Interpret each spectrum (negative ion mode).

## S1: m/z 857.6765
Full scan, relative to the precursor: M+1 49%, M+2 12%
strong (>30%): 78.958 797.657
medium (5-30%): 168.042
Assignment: Fragments are those of a sphingomyelin. Mass fits SM 42:2;O2, C47H93N2O6P, as [M+HCOO]-. Retention time: 789 s. Collision energy 40.
Assigned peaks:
  168.042 C4H11NO4P-

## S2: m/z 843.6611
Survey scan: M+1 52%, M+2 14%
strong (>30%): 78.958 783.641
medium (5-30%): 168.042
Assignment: Fragments are those of a sphingomyelin. Mass fits SM 41:2;O2, C46H91N2O6P, as [M+HCOO]-. Retention time: 802 s. Collision energy 40.
Assigned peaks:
  168.042 C4H11NO4P-

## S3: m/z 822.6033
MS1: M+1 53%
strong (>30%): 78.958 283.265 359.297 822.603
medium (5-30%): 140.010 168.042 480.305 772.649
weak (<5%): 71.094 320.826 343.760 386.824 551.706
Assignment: [M-H]- of PE 18:0_24:4, C47H86NO8P (rule-based lipid annotation). Retention time: 808 s. Collision energy 40.
Assigned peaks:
  822.603 C47H85NO8P- (precursor)
  283.265 C18H35O2-
  168.042 C4H11NO4P-

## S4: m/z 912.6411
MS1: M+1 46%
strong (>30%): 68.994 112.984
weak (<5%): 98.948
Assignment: Unassigned. Retention time: 813 s. Collision energy 40.

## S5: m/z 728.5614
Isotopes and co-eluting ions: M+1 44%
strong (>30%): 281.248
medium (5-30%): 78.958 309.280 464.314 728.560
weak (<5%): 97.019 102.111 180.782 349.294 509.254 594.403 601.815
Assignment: Likely formula C41H80NO7P ([M-H]-, ion C41H79NO7P-). Class: Glycerophospholipids. Retention time: 817 s. Collision energy 40.
Assigned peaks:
  728.560 C41H79NO7P- (precursor)
  464.314 C23H47NO6P-
  309.280 C20H37O2-
  281.248 C18H33O2-

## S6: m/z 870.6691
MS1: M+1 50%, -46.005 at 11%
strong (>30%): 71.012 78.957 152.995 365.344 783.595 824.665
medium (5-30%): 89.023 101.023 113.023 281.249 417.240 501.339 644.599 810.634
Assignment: Unassigned. Retention time: 819 s. Collision energy 40.

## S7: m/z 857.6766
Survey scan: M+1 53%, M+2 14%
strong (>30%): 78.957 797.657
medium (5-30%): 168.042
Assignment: sphingomyelin; SM 42:2;O2; C47H93N2O6P; [M+HCOO]-. Retention time: 821 s. Collision energy 40.
Assigned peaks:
  168.042 C4H11NO4P-

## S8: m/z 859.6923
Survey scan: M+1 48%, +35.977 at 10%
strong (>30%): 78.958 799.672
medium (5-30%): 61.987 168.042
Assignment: Level 3: SM 42:1;O2 | C47H95N2O6P | [M+HCOO]-. Retention time: 842 s. Collision energy 40.
Assigned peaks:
  168.042 C8H8O4-•

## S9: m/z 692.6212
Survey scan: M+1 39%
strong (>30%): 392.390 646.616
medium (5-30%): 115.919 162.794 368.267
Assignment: Composition C43H82NO5-; not identified further. Retention time: 868 s. Collision energy 40.
Assigned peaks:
  646.616 C42H80NO3- (CH2O2 lost)
  392.390 C26H50NO-

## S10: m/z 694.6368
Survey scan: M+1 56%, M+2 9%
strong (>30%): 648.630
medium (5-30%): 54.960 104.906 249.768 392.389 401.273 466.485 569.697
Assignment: Composition C43H84NO5-; not identified further. Class: Sphingolipids. Retention time: 884 s. Collision energy 40.
Assigned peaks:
  648.630 C42H82NO3- (CH2O2 lost)
  392.389 C26H50NO-

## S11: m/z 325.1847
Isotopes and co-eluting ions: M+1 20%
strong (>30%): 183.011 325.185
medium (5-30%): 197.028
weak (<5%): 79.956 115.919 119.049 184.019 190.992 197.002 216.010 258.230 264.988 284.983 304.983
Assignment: Likely formula C18H30O3S ([M-H]-, ion C18H29O3S-). Class: Benzene and substituted derivatives. Retention time: 890 s. Collision energy 40.
Assigned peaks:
  325.185 C18H29O3S- (precursor)
  197.028 C9H9O3S-
  183.011 C8H7O3S-
Candidates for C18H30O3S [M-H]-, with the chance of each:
  4-dodecan-3-ylbenzenesulfonic acid, CCCCCCCCCC(CC)c1ccc(S(=O)(=O)O)cc1 (0.18)
  4-dodecan-6-ylbenzenesulfonic acid, CCCCCCC(CCCCC)c1ccc(S(=O)(=O)O)cc1 (0.07)
  3-dodecan-3-ylbenzenesulfonic acid, CCCCCCCCCC(CC)c1cccc(S(=O)(=O)O)c1 (0.05)
  4-dodecan-2-ylbenzenesulfonic acid, CCCCCCCCCCC(C)c1ccc(S(=O)(=O)O)cc1 (0.05)
  something else (0.65)

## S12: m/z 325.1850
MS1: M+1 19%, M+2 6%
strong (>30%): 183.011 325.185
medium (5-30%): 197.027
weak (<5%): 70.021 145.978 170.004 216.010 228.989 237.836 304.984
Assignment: Likely formula C18H30O3S ([M-H]-, ion C18H29O3S-). Class: Benzene and substituted derivatives. Retention time: 940 s. Collision energy 40.
Assigned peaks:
  325.185 C18H29O3S- (precursor)
  197.027 C9H9O3S-
  183.011 C8H7O3S-
Candidates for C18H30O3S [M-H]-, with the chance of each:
  4-dodecan-3-ylbenzenesulfonic acid, CCCCCCCCCC(CC)c1ccc(S(=O)(=O)O)cc1 (0.18)
  4-dodecan-6-ylbenzenesulfonic acid, CCCCCCC(CCCCC)c1ccc(S(=O)(=O)O)cc1 (0.07)
  3-dodecan-3-ylbenzenesulfonic acid, CCCCCCCCCC(CC)c1cccc(S(=O)(=O)O)c1 (0.05)
  4-dodecan-2-ylbenzenesulfonic acid, CCCCCCCCCCC(C)c1ccc(S(=O)(=O)O)cc1 (0.05)
  something else (0.65)

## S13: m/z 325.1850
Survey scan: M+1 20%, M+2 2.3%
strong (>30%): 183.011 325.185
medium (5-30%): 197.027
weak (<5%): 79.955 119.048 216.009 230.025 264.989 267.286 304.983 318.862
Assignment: Likely formula C18H30O3S ([M-H]-, ion C18H29O3S-). Class: Benzene and substituted derivatives. Retention time: 956 s. Collision energy 40.
Assigned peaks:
  325.185 C18H29O3S- (precursor)
  197.027 C9H9O3S-
  183.011 C8H7O3S-
Candidates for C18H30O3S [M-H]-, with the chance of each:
  4-dodecan-3-ylbenzenesulfonic acid, CCCCCCCCCC(CC)c1ccc(S(=O)(=O)O)cc1 (0.18)
  4-dodecan-6-ylbenzenesulfonic acid, CCCCCCC(CCCCC)c1ccc(S(=O)(=O)O)cc1 (0.07)
  3-dodecan-3-ylbenzenesulfonic acid, CCCCCCCCCC(CC)c1cccc(S(=O)(=O)O)c1 (0.05)
  4-dodecan-2-ylbenzenesulfonic acid, CCCCCCCCCCC(C)c1ccc(S(=O)(=O)O)cc1 (0.05)
  something else (0.65)

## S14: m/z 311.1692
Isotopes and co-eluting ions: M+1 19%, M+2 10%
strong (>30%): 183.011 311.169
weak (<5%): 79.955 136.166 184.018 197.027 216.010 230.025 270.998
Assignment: Likely formula C17H28O3S ([M-H]-, ion C17H27O3S-). Retention time: 958 s. Collision energy 40.
Assigned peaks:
  311.169 C17H27O3S- (precursor)
  197.027 C9H9O3S-
  183.011 C8H7O3S-
Candidates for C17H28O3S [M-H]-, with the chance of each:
  4-undecan-3-ylbenzenesulfonic acid, CCCCCCCCC(CC)c1ccc(S(=O)(=O)O)cc1 (0.13)
  4-undecan-6-ylbenzenesulfonic acid, CCCCCC(CCCCC)c1ccc(S(=O)(=O)O)cc1 (0.11)
  C11-LAS, CCCCCCC(CCCC)c1ccc(S(=O)(=O)O)cc1 (0.07)
  4-undecan-2-ylbenzenesulfonic acid, CCCCCCCCCC(C)c1ccc(S(=O)(=O)O)cc1 (0.07)
  something else (0.62)

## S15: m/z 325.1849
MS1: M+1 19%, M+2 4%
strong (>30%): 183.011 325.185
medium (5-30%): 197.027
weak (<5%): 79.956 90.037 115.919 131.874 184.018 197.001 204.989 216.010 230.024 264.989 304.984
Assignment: Likely formula C18H30O3S ([M-H]-, ion C18H29O3S-). Class: Benzene and substituted derivatives. Retention time: 971 s. Collision energy 40.
Assigned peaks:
  325.185 C18H29O3S- (precursor)
  197.027 C9H9O3S-
  183.011 C8H7O3S-
Candidates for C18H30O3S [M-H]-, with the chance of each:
  4-dodecan-3-ylbenzenesulfonic acid, CCCCCCCCCC(CC)c1ccc(S(=O)(=O)O)cc1 (0.18)
  4-dodecan-6-ylbenzenesulfonic acid, CCCCCCC(CCCCC)c1ccc(S(=O)(=O)O)cc1 (0.07)
  3-dodecan-3-ylbenzenesulfonic acid, CCCCCCCCCC(CC)c1cccc(S(=O)(=O)O)c1 (0.05)
  4-dodecan-2-ylbenzenesulfonic acid, CCCCCCCCCCC(C)c1ccc(S(=O)(=O)O)cc1 (0.05)
  something else (0.65)

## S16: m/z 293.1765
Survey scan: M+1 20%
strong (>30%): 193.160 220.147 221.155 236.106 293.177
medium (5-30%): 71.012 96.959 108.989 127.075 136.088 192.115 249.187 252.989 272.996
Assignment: Formula only (level 4): ion C17H25O4-; adduct uncertain. Retention time: 976 s. Collision energy 40.
Assigned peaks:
  293.177 C17H25O4- (precursor)
  236.106 C13H16O4-•
  221.155 C14H21O2- (C3H4O2 lost)
  220.147 C14H20O2-•
  193.160 C13H21O-
  192.115 C12H16O2-•

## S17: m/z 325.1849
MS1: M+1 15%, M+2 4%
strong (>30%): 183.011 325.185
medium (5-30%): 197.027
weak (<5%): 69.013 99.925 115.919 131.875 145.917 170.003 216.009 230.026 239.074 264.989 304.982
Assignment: Likely formula C18H30O3S ([M-H]-, ion C18H29O3S-). Class: Benzene and substituted derivatives. Retention time: 986 s. Collision energy 40.
Assigned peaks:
  325.185 C18H29O3S- (precursor)
  197.027 C9H9O3S-
  183.011 C8H7O3S-
Candidates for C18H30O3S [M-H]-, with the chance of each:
  4-dodecan-3-ylbenzenesulfonic acid, CCCCCCCCCC(CC)c1ccc(S(=O)(=O)O)cc1 (0.18)
  4-dodecan-6-ylbenzenesulfonic acid, CCCCCCC(CCCCC)c1ccc(S(=O)(=O)O)cc1 (0.07)
  3-dodecan-3-ylbenzenesulfonic acid, CCCCCCCCCC(CC)c1cccc(S(=O)(=O)O)c1 (0.05)
  4-dodecan-2-ylbenzenesulfonic acid, CCCCCCCCCCC(C)c1ccc(S(=O)(=O)O)cc1 (0.05)
  something else (0.65)

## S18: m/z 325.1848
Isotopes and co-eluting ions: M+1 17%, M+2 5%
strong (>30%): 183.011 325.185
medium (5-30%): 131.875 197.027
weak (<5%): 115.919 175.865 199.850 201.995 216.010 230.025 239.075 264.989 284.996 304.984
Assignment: Likely formula C18H30O3S ([M-H]-, ion C18H29O3S-). Class: Benzene and substituted derivatives. Retention time: 1003 s. Collision energy 40.
Assigned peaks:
  325.185 C18H29O3S- (precursor)
  197.027 C9H9O3S-
  183.011 C8H7O3S-
Candidates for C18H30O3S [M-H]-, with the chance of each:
  4-dodecan-3-ylbenzenesulfonic acid, CCCCCCCCCC(CC)c1ccc(S(=O)(=O)O)cc1 (0.18)
  4-dodecan-6-ylbenzenesulfonic acid, CCCCCCC(CCCCC)c1ccc(S(=O)(=O)O)cc1 (0.07)
  3-dodecan-3-ylbenzenesulfonic acid, CCCCCCCCCC(CC)c1cccc(S(=O)(=O)O)c1 (0.05)
  4-dodecan-2-ylbenzenesulfonic acid, CCCCCCCCCCC(C)c1ccc(S(=O)(=O)O)cc1 (0.05)
  something else (0.65)

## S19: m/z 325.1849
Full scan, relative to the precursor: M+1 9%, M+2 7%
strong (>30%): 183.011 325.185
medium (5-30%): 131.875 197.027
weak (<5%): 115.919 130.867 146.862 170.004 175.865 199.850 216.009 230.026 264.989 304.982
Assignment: Likely formula C18H30O3S ([M-H]-, ion C18H29O3S-). Class: Benzene and substituted derivatives. Retention time: 1021 s. Collision energy 40.
Assigned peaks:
  325.185 C18H29O3S- (precursor)
  197.027 C9H9O3S-
  183.011 C8H7O3S-
Candidates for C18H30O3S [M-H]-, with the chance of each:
  4-dodecan-3-ylbenzenesulfonic acid, CCCCCCCCCC(CC)c1ccc(S(=O)(=O)O)cc1 (0.18)
  4-dodecan-6-ylbenzenesulfonic acid, CCCCCCC(CCCCC)c1ccc(S(=O)(=O)O)cc1 (0.07)
  3-dodecan-3-ylbenzenesulfonic acid, CCCCCCCCCC(CC)c1cccc(S(=O)(=O)O)c1 (0.05)
  4-dodecan-2-ylbenzenesulfonic acid, CCCCCCCCCCC(C)c1ccc(S(=O)(=O)O)cc1 (0.05)
  something else (0.65)

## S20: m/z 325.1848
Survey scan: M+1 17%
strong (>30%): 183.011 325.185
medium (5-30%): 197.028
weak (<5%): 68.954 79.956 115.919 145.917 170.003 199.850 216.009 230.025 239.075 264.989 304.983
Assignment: Likely formula C18H30O3S ([M-H]-, ion C18H29O3S-). Class: Benzene and substituted derivatives. Retention time: 1057 s. Collision energy 40.
Assigned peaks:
  325.185 C18H29O3S- (precursor)
  197.028 C9H9O3S-
  183.011 C8H7O3S-
Candidates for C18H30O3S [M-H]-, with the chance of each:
  4-dodecan-3-ylbenzenesulfonic acid, CCCCCCCCCC(CC)c1ccc(S(=O)(=O)O)cc1 (0.18)
  4-dodecan-6-ylbenzenesulfonic acid, CCCCCCC(CCCCC)c1ccc(S(=O)(=O)O)cc1 (0.07)
  3-dodecan-3-ylbenzenesulfonic acid, CCCCCCCCCC(CC)c1cccc(S(=O)(=O)O)c1 (0.05)
  4-dodecan-2-ylbenzenesulfonic acid, CCCCCCCCCCC(C)c1ccc(S(=O)(=O)O)cc1 (0.05)
  something else (0.65)

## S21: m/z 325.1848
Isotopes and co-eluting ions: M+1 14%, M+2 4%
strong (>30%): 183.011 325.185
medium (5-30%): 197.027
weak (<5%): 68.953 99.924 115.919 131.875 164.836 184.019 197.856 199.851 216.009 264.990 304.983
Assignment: Likely formula C18H30O3S ([M-H]-, ion C18H29O3S-). Class: Benzene and substituted derivatives. Retention time: 1073 s. Collision energy 40.
Assigned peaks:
  325.185 C18H29O3S- (precursor)
  197.027 C9H9O3S-
  183.011 C8H7O3S-
Candidates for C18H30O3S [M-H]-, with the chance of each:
  4-dodecan-3-ylbenzenesulfonic acid, CCCCCCCCCC(CC)c1ccc(S(=O)(=O)O)cc1 (0.18)
  4-dodecan-6-ylbenzenesulfonic acid, CCCCCCC(CCCCC)c1ccc(S(=O)(=O)O)cc1 (0.07)
  3-dodecan-3-ylbenzenesulfonic acid, CCCCCCCCCC(CC)c1cccc(S(=O)(=O)O)c1 (0.05)
  4-dodecan-2-ylbenzenesulfonic acid, CCCCCCCCCCC(C)c1ccc(S(=O)(=O)O)cc1 (0.05)
  something else (0.65)

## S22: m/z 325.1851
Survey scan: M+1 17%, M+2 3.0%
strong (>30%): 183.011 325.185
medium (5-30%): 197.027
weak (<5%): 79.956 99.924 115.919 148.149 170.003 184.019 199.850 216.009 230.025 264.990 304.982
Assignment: Likely formula C18H30O3S ([M-H]-, ion C18H29O3S-). Class: Benzene and substituted derivatives. Retention time: 1089 s. Collision energy 40.
Assigned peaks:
  325.185 C18H29O3S- (precursor)
  197.027 C9H9O3S-
  183.011 C8H7O3S-
Candidates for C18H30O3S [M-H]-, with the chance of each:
  4-dodecan-3-ylbenzenesulfonic acid, CCCCCCCCCC(CC)c1ccc(S(=O)(=O)O)cc1 (0.18)
  4-dodecan-6-ylbenzenesulfonic acid, CCCCCCC(CCCCC)c1ccc(S(=O)(=O)O)cc1 (0.07)
  3-dodecan-3-ylbenzenesulfonic acid, CCCCCCCCCC(CC)c1cccc(S(=O)(=O)O)c1 (0.05)
  4-dodecan-2-ylbenzenesulfonic acid, CCCCCCCCCCC(C)c1ccc(S(=O)(=O)O)cc1 (0.05)
  something else (0.65)

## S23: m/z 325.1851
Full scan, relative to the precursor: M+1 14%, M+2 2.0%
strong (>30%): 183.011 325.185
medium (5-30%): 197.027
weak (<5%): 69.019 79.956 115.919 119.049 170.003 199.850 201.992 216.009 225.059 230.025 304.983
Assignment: Likely formula C18H30O3S ([M-H]-, ion C18H29O3S-). Retention time: 1105 s. Collision energy 40.
Assigned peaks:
  325.185 C18H29O3S- (precursor)
  197.027 C9H9O3S-
  183.011 C8H7O3S-
Candidates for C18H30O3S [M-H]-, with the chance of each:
  4-dodecan-3-ylbenzenesulfonic acid, CCCCCCCCCC(CC)c1ccc(S(=O)(=O)O)cc1 (0.18)
  4-dodecan-6-ylbenzenesulfonic acid, CCCCCCC(CCCCC)c1ccc(S(=O)(=O)O)cc1 (0.07)
  3-dodecan-3-ylbenzenesulfonic acid, CCCCCCCCCC(CC)c1cccc(S(=O)(=O)O)c1 (0.05)
  4-dodecan-2-ylbenzenesulfonic acid, CCCCCCCCCCC(C)c1ccc(S(=O)(=O)O)cc1 (0.05)
  something else (0.65)

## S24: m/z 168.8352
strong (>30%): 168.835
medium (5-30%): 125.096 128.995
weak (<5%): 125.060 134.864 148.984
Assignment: No annotation. Retention time: 1107 s. Collision energy 40.

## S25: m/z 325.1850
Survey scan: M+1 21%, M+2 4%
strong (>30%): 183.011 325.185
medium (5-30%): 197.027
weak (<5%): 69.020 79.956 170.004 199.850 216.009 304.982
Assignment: Likely formula C18H30O3S ([M-H]-, ion C18H29O3S-). Class: Benzene and substituted derivatives. Retention time: 1120 s. Collision energy 40.
Assigned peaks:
  325.185 C18H29O3S- (precursor)
  197.027 C9H9O3S-
  183.011 C8H7O3S-
Candidates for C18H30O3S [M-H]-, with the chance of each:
  4-dodecan-3-ylbenzenesulfonic acid, CCCCCCCCCC(CC)c1ccc(S(=O)(=O)O)cc1 (0.18)
  4-dodecan-6-ylbenzenesulfonic acid, CCCCCCC(CCCCC)c1ccc(S(=O)(=O)O)cc1 (0.07)
  3-dodecan-3-ylbenzenesulfonic acid, CCCCCCCCCC(CC)c1cccc(S(=O)(=O)O)c1 (0.05)
  4-dodecan-2-ylbenzenesulfonic acid, CCCCCCCCCCC(C)c1ccc(S(=O)(=O)O)cc1 (0.05)
  something else (0.65)

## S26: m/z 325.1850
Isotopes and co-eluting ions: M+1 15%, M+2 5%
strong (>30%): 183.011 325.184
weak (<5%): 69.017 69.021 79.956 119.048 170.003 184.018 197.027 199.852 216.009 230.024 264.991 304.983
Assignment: Likely formula C18H30O3S ([M-H]-, ion C18H29O3S-). Class: Benzene and substituted derivatives. Retention time: 1135 s. Collision energy 40.
Assigned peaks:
  325.184 C18H29O3S- (precursor)
  197.027 C9H9O3S-
  183.011 C8H7O3S-
Candidates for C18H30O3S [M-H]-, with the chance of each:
  4-dodecan-3-ylbenzenesulfonic acid, CCCCCCCCCC(CC)c1ccc(S(=O)(=O)O)cc1 (0.18)
  4-dodecan-6-ylbenzenesulfonic acid, CCCCCCC(CCCCC)c1ccc(S(=O)(=O)O)cc1 (0.07)
  3-dodecan-3-ylbenzenesulfonic acid, CCCCCCCCCC(CC)c1cccc(S(=O)(=O)O)c1 (0.05)
  4-dodecan-2-ylbenzenesulfonic acid, CCCCCCCCCCC(C)c1ccc(S(=O)(=O)O)cc1 (0.05)
  something else (0.65)

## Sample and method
Organism or sample type: Mus musculus
MS platform: Thermo Q Exactive Plus Orbitrap
Preparation in this study: Heart tissue two-phase lipid extraction, dried and resuspended in acetonitrile/isopropanol/water. CSH C18 UHPLC, Q Exactive Plus, positive and negative ESI, full MS plus data-dependent MS/MS.
Method: negative ion mode, reversed phase C18
Material: heart
Treatment: sham surgery (control)
Time: 2 weeks post-surgery
Genotype: Fgf21 floxed control (wild type)
Study: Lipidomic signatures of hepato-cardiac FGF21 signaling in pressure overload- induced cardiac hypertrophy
